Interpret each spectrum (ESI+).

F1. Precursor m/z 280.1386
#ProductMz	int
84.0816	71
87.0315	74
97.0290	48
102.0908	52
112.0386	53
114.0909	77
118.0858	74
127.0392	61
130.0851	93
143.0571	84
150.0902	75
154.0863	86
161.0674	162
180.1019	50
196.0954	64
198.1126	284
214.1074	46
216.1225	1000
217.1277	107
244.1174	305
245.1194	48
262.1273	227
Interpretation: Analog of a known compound (CC(C)(C)C(N)C(=O)OCC(=O)C(O)C(O)C(O)CO); mass difference -14.0157, -CH2. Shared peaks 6, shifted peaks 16. Formula C11H21NO7, [M+H]+. The formula is firmer than the structure. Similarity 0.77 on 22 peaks. Eluted at 20 s.
Peaks: 84.0816 = C5H10N+; 97.0290 = C5H5O2+; 102.0908 = C5H12NO+; 114.0909 = C6H12NO+; 118.0858 = C5H12NO2+; 150.0902 = C9H12NO+; 154.0863 = C8H12NO2+; 198.1126 = C10H16NO3+; 216.1225 = C10H18NO4+; 244.1174 = C11H18NO5+; 262.1273 = C11H20NO6+

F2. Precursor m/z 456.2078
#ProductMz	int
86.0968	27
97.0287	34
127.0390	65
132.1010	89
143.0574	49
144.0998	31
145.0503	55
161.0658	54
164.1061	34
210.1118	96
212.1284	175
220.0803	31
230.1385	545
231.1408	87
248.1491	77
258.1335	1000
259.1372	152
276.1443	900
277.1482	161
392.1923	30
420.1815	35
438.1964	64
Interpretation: Ion C18H34NO12+, likely [M+H]+ of C18H33NO12; structure open. Confidence 0.98. Eluted at 24 s.
Possible structures for C18H33NO12 [M+H]+ (probability): CC(C)CC(NCC1(O)OCC(O)C(OC2OC(CO)C(O)C(O)C2O)C1O)C(=O)O (23%); CC(C)CC(NCC1(O)OC(CO)C(OC2OC(CO)C(O)C(O)C2O)C1O)C(=O)O (13%); none of these (64%)
Peaks: 127.0390 = C6H7O3+; 132.1010 = C6H14NO2+; 145.0503 = C6H9O4+; 210.1118 = C11H16NO3+; 212.1284 = C11H18NO3+; 230.1385 = C11H20NO4+; 248.1491 = C11H22NO5+; 258.1335 = C12H20NO5+; 276.1443 = C12H22NO6+; 438.1964 = C18H32NO11+

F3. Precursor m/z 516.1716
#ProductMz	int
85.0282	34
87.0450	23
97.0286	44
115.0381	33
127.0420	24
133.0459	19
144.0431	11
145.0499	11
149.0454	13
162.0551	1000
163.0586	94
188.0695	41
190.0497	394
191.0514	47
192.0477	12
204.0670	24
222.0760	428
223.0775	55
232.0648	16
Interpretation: Ion formula C22H30NO13+; adduct and structure open. Confidence 0.98. Eluted at 62 s.
Peaks: 97.0286 = C5H5O2+; 162.0551 = C9H8NO2+; 188.0695 = C11H10NO2+; 190.0497 = C10H8NO3+; 222.0760 = C11H12NO4+

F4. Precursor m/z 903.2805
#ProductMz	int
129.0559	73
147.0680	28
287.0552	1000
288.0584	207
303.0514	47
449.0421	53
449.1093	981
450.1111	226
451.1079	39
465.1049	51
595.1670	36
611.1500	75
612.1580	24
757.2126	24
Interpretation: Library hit: CC1OC(OCC2OC(Oc3c(-c4ccc(O)cc4)oc4cc(OC5OC(CO)C(O)C(O)C5OC5OC(C)C(O)C(O)C5O)cc(O)c4c3=O)C(O)C(O)C2O)C(O)C(O)C1O; C39H50O24; [M+H]+. Isomers are not excluded. Belongs to Phenylpropanoids and polyketides / Flavonoids. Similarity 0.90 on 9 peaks. Eluted at 182 s.
Peaks: 287.0552 = C15H11O6+; 595.1670 = C27H31O15+

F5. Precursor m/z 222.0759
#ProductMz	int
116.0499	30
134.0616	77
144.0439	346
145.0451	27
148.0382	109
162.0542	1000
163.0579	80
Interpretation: Ion C11H12NO4+, likely [M+H]+ of C11H11NO4; structure open. Class: Indoles and derivatives. Confidence 0.99. Eluted at 212 s.
Possible structures for C11H11NO4 [M+H]+ (probability): Methyl 5-hydroxyoxindole-3-acetate, COC(=O)CC1C(=O)Nc2ccc(O)cc21 (11%); 3,5-dihydroxy-3-(2-oxopropyl)-1H-indol-2-one, CC(=O)CC1(O)C(=O)Nc2ccc(O)cc21 (5%); none of these (84%)
Peaks: 144.0439 = C9H6NO+; 148.0382 = C8H6NO2+; 162.0542 = C9H8NO2+

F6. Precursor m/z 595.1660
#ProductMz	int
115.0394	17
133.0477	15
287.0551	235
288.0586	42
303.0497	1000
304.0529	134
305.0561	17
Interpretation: Quercetin-3,7-O-alpha-L-dirhamnopyranoside, C27H30O15, [M+H]+, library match (level 2). SMILES CC1OC(Oc2cc(O)c3c(=O)c(OC4OC(C)C(O)C(O)C4O)c(-c4ccc(O)c(O)c4)oc3c2)C(O)C(O)C1O No standard was run, so an isomer is possible. Class: Phenylpropanoids and polyketides / Flavonoids. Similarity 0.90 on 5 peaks. Eluted at 222 s.
Peaks: 287.0551 = C15H11O6+; 303.0497 = C15H11O7+

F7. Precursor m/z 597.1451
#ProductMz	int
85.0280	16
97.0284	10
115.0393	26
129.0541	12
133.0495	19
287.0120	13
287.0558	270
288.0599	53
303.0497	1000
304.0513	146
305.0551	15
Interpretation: Ion formula C26H29O16+; adduct and structure open. Confidence 0.99. Eluted at 226 s.
Peaks: 287.0558 = C15H11O6+; 303.0497 = C15H11O7+

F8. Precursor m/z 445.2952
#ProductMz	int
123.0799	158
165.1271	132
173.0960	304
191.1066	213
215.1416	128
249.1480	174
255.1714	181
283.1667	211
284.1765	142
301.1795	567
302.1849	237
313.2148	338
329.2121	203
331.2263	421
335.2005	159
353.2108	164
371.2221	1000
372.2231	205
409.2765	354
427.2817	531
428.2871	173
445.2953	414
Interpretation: Ion formula C27H41O5+; adduct and structure open. Confidence 1.00. Eluted at 235 s.
Peaks: 123.0799 = C8H11O+; 165.1271 = C11H17O+; 173.0960 = C12H13O+; 191.1066 = C12H15O2+; 249.1480 = C15H21O3+; 284.1765 = C19H24O2+•; 301.1795 = C19H25O3+; 313.2148 = C21H29O2+; 331.2263 = C21H31O3+; 371.2221 = C23H31O4+; 445.2953 = C27H41O5+ precursor

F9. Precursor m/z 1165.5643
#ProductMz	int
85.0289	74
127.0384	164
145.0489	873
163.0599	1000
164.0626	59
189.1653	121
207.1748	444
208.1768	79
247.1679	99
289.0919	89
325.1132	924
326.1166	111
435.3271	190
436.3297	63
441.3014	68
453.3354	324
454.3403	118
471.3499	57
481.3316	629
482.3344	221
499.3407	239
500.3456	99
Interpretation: Ion formula C55H89O26+; adduct and structure open. Class: Prenol lipids. Confidence 0.99. Eluted at 268 s.
Peaks: 85.0289 = C4H5O2+; 127.0384 = C6H7O3+; 145.0489 = C6H9O4+; 163.0599 = C6H11O5+; 207.1748 = C14H23O+; 247.1679 = C16H23O2+; 289.0919 = C12H17O8+; 325.1132 = C12H21O10+; 453.3354 = C30H45O3+; 481.3316 = C31H45O4+; 499.3407 = C31H47O5+

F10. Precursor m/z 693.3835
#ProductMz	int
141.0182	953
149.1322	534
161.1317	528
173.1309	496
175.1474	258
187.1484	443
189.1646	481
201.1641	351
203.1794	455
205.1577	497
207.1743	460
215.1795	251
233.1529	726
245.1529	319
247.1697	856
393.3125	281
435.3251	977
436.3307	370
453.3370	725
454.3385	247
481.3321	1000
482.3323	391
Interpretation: Ion C37H57O12+, likely [M+H]+ of C37H56O12; structure open. Confidence 0.94. Eluted at 273 s.
Peaks: 141.0182 = C6H5O4+; 149.1322 = C11H17+; 161.1317 = C12H17+; 175.1474 = C13H19+; 187.1484 = C14H19+; 201.1641 = C15H21+; 203.1794 = C15H23+; 205.1577 = C14H21O+; 207.1743 = C14H23O+; 215.1795 = C16H23+; 233.1529 = C15H21O2+; 245.1529 = C16H21O2+; 247.1697 = C16H23O2+; 435.3251 = C30H43O2+; 453.3370 = C30H45O3+; 481.3321 = C31H45O4+

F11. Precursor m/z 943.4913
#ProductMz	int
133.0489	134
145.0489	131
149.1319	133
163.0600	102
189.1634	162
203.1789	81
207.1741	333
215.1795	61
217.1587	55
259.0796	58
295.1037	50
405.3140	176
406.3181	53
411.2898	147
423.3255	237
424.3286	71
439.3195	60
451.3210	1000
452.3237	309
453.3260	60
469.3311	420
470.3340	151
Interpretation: Ion formula C47H75O19+; adduct and structure open. Confidence 0.98. Eluted at 277 s.
Peaks: 133.0489 = C5H9O4+; 145.0489 = C6H9O4+; 149.1319 = C11H17+; 163.0600 = C6H11O5+; 189.1634 = C14H21+; 203.1789 = C15H23+; 207.1741 = C14H23O+; 215.1795 = C16H23+; 217.1587 = C15H21O+; 405.3140 = C29H41O+; 411.2898 = C27H39O3+; 423.3255 = C29H43O2+; 439.3195 = C29H43O3+; 451.3210 = C30H43O3+; 469.3311 = C30H45O4+

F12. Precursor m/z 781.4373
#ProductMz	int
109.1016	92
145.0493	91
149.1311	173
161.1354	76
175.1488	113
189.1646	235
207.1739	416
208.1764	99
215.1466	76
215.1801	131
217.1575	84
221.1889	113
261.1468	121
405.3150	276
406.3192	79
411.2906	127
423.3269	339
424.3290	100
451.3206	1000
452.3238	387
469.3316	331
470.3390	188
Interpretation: Ion C41H65O14+, likely [M+H]+ of C41H64O14; structure open. Confidence 0.90. Eluted at 278 s.
Peaks: 109.1016 = C8H13+; 145.0493 = C6H9O4+; 175.1488 = C13H19+; 207.1739 = C14H23O+; 215.1801 = C16H23+; 217.1575 = C15H21O+; 221.1889 = C15H25O+; 405.3150 = C29H41O+; 411.2906 = C27H39O3+; 423.3269 = C29H43O2+; 451.3206 = C30H43O3+; 469.3316 = C30H45O4+; 470.3390 = C30H46O4+•

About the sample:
Source given for the study: food metagenome
Acquired on: maXis
Sample metadata: extract: ethanol-water; method: C18 reverse phase, positive ESI, maXis Impact HD; material: food
Dataset: GFOP - Food - Plate1-26;28
